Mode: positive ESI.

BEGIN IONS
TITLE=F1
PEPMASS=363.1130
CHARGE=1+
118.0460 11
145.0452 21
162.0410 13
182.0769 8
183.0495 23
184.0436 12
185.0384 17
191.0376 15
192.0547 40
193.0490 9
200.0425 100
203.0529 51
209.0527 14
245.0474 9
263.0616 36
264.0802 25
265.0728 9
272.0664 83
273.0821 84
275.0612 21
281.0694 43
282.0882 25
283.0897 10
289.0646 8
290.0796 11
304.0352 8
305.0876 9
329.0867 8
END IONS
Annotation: C14H13F2N8O2+ fits the precursor and fragments; [M+H]+ of C14H12F2N8O2. Structure not assigned. RT = 15 s.
Peaks: 329.0867: C13H10FN8O2+ (CH3F lost); 305.0876: C11H10FN8O2+ (C3H3F lost); 304.0352: C11H4F2N7O2+ (C3H9N lost); 290.0796: C11H9FN7O2+ (C3H4FN lost); 289.0646: C12H7F2N6O+ (C2H6N2O lost); 275.0612: C10H5F2N8+ (C4H8O2 lost); 273.0821: C10H9N8O2+ (C4H4F2 lost); 265.0728: C9H7F2N8+ (C5H6O2 lost); 264.0802: C10H8F2N7+ (C4H5NO2 lost); 245.0474: C11H6FN4O2+; 191.0376: C5H5F2N4O2+; 118.0460: C5H6F2N+

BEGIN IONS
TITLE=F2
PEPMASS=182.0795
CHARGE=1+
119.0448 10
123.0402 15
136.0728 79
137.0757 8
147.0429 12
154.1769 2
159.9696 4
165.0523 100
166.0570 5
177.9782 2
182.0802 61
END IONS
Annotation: [M+H]+, C9H11NO3, NC(Cc1ccc(O)cc1)C(=O)O, Tyrosine [level 2]. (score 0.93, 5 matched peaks). RT = 22 s.
Peaks: 182.0802: C9H12NO3+ precursor; 165.0523: C9H9O3+ (NH3 lost); 147.0429: C9H7O2+ (H2O + NH3 lost)

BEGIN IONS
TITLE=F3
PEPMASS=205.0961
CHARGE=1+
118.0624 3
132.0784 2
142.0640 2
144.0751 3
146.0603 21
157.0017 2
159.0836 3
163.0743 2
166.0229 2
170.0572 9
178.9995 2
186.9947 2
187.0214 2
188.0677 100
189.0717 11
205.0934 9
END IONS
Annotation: Neutral formula C11H12N2O2 ([M+H]+); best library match Tryptophan, SMILES NC(Cc1c[nH]c2ccccc12)C(=O)O. Could also be O=C(O)CNCc1c[nH]c2ccccc12. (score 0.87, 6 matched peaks). RT = 82 s.
Peaks: 188.0677: C11H10NO2+ (NH3 lost); 146.0603: C9H8NO+ (C2H5NO lost)

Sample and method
Sample origin: Homo sapiens
Acquired on: maXis
This injection: clinical group: healthy; material: skin
Title: DrugMetabolism
MassIVE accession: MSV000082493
